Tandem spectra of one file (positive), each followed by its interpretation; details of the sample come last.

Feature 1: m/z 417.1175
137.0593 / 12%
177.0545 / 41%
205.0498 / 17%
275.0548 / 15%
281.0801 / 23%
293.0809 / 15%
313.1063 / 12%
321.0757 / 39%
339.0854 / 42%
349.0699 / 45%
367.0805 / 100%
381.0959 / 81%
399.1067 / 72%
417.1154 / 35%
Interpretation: Ion formula C21H21O9+; adduct and structure open. Estimated probability 1.00. Observed at 4.5 min.
Peaks: 137.0593 C8H9O2+; 177.0545 C10H9O3+; 205.0498 C11H9O4+; 275.0548 C14H11O6+; 281.0801 C17H13O4+; 293.0809 C18H13O4+; 313.1063 C18H17O5+; 321.0757 C19H13O5+; 339.0854 C19H15O6+; 349.0699 C20H13O6+; 367.0805 C20H15O7+; 381.0959 C21H17O7+; 399.1067 C21H19O8+; 417.1154 precursor

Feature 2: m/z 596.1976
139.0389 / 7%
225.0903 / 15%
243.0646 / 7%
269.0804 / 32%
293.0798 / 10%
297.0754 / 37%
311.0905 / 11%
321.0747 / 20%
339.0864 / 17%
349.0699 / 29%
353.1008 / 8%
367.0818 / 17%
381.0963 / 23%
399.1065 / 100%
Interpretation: Likely formula C27H30O14 ([M+NH4]+, ion C27H34NO14+). Estimated probability 0.96. Observed at 4.5 min.
Peaks: 139.0389 C7H7O3+; 225.0903 C15H13O2+; 243.0646 C14H11O4+; 269.0804 C16H13O4+; 293.0798 C18H13O4+; 297.0754 C17H13O5+; 311.0905 C18H15O5+; 321.0747 C19H13O5+; 339.0864 C19H15O6+; 353.1008 C20H17O6+; 399.1065 C21H19O8+
Structure candidates for C27H30O14 [M+NH4]+, most likely first: Methoxygaertneroside, COC(=O)C1=COC(OC2OC(CO)C(O)C(O)C2O)C2C1C=CC21C=C(C(O)c2ccc(O)c(OC)c2)C(=O)O1, p=0.43; not listed, p=0.57

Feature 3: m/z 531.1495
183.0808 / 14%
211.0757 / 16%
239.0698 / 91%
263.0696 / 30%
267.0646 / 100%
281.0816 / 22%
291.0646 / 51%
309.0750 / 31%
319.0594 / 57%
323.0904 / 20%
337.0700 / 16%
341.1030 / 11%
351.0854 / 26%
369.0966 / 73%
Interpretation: Ion formula C26H27O12+; adduct and structure open. Estimated probability 0.99. Observed at 4.5 min.
Peaks: 183.0808 C13H11O+; 211.0757 C14H11O2+; 239.0698 C15H11O3+; 263.0696 C17H11O3+; 267.0646 C16H11O4+; 281.0816 C17H13O4+; 291.0646 C18H11O4+; 309.0750 C18H13O5+; 319.0594 C19H11O5+; 323.0904 C19H15O5+; 337.0700 C19H13O6+; 351.0854 C20H15O6+; 369.0966 C20H17O7+
Structure candidates, most likely first: COC(=O)C1=COC(OC2OC(CO)C(O)C(O)C2O)C2C1C=CC21OC(=O)C(=Cc2ccc(O)cc2)C1O as [M+H-H2O]+, p=0.20; COC(=O)C1=COC(OC2OC(CO)C(O)C(O)C2O)C2C1C=CC21C=C(C(=O)c2ccccc2)C(=O)O1 as [M+H]+ (in silico), p=0.12; not listed, p=0.68

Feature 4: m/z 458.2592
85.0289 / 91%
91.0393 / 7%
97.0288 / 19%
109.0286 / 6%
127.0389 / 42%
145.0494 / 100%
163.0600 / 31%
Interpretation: Likely formula C19H36O11 ([M+NH4]+, ion C19H40NO11+). Estimated probability 0.98. Observed at 4.6 min.
Peaks: 85.0289 C4H5O2+; 91.0393 C3H7O3+; 97.0288 C5H5O2+; 109.0286 C6H5O2+; 127.0389 C6H7O3+; 145.0494 C6H9O4+; 163.0600 C6H11O5+
Structure candidates for C19H36O11 [M+NH4]+, most likely first: CCCCCCCOC1OC(CO)C(OC2OC(CO)C(O)C(O)C2O)C(O)C1O, p=0.30; CCCCCCCOC1OC(COC2OC(CO)C(O)C(O)C2O)C(O)C(O)C1O (in silico), p=0.06; not listed, p=0.64

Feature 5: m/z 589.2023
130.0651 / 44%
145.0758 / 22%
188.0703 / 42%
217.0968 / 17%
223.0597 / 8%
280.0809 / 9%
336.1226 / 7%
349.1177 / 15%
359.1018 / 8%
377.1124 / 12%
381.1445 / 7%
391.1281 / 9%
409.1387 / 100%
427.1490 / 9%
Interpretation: Likely formula C28H32N2O12 ([M+H]+, ion C28H33N2O12+). Estimated probability 0.99. Observed at 4.6 min.
Peaks: 130.0651 C9H8N+; 145.0758 C9H9N2+; 188.0703 C11H10NO2+; 217.0968 C12H13N2O2+; 223.0597 C11H11O5+; 280.0809 C13H14NO6+; 336.1226 C20H18NO4+; 349.1177 C20H17N2O4+; 377.1124 C21H17N2O5+; 381.1445 C21H21N2O5+; 391.1281 C22H19N2O5+; 409.1387 C22H21N2O6+; 427.1490 C22H23N2O7+

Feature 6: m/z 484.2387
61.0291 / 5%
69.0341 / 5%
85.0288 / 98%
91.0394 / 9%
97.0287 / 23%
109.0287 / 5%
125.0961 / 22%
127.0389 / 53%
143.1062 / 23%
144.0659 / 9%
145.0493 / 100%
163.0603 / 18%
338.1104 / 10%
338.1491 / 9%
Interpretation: Likely formula C20H34O12 ([M+NH4]+, ion C20H38NO12+). Estimated probability 0.99. Observed at 4.8 min.
Peaks: 61.0291 C2H5O2+; 69.0341 C4H5O+; 85.0288 C4H5O2+; 91.0394 C3H7O3+; 97.0287 C5H5O2+; 109.0287 C6H5O2+; 125.0961 C8H13O+; 127.0389 C6H7O3+; 143.1062 C8H15O2+; 145.0493 C6H9O4+; 163.0603 C6H11O5+
Structure candidates for C20H34O12 [M+NH4]+, most likely first: CCCCCC=CC(=O)OC1OC(CO)C(O)C(O)C1OC1OC(CO)C(O)C(O)C1O (in silico), p=0.11; CCC=CCCCC(=O)OC1OC(COC2OC(CO)C(O)C(O)C2O)C(O)C(O)C1O (in silico), p=0.06; CC(C)C1C=CC(C)(OC2OC(CO)C(OC3OC(CO)C(O)C(O)C3O)C(O)C2O)O1, p=0.04; not listed, p=0.79

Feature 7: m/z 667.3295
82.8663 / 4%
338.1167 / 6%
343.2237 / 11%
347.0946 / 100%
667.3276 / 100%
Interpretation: Ion formula C32H52NaO13+; adduct and structure open. Estimated probability 0.96. Observed at 6.5 min.
Peaks: 343.2237 C20H32NaO3+; 347.0946 C12H20NaO10+; 667.3276 precursor

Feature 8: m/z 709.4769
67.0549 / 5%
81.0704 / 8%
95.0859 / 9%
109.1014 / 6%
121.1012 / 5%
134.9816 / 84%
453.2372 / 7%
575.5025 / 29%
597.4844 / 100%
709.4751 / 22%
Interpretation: Likely formula C38H71O8P ([M+Na]+, ion C38H71NaO8P+). Estimated probability 0.97. Observed at 7.7 min.
Peaks: 67.0549 C5H7+; 81.0704 C6H9+; 95.0859 C7H11+; 109.1014 C8H13+; 121.1012 C9H13+; 134.9816 CH5NaO4P+; 453.2372 C22H39NaO6P+; 709.4751 precursor
Structure candidates for C38H71O8P [M+Na]+, most likely first: CCCCCC=CCC=CCCCCCCCC(=O)OC(COC(=O)CCCCCCCCCCCCCCC)COP(=O)(O)OC, p=0.30; CCCCCC=CCC=CCCCCCCCC(=O)OCC(COP(=O)(O)OC)OC(=O)CCCCCCCCCCCCCCC (in silico), p=0.05; CCCCCCC=CCC=CCCCCCCCC(=O)OC(COC(=O)CCCCCCCCCCCCCC)COP(=O)(O)OC, p=0.04; CCCCCC=CCC=CCCCCCCCCCC(=O)OC(COC(=O)CCCCCCCCCCCCC)COP(=O)(O)OC, p=0.03; not listed, p=0.58

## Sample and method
Species: Morinda citrifolia
Acquired on: Orbitrap Fusion
Sample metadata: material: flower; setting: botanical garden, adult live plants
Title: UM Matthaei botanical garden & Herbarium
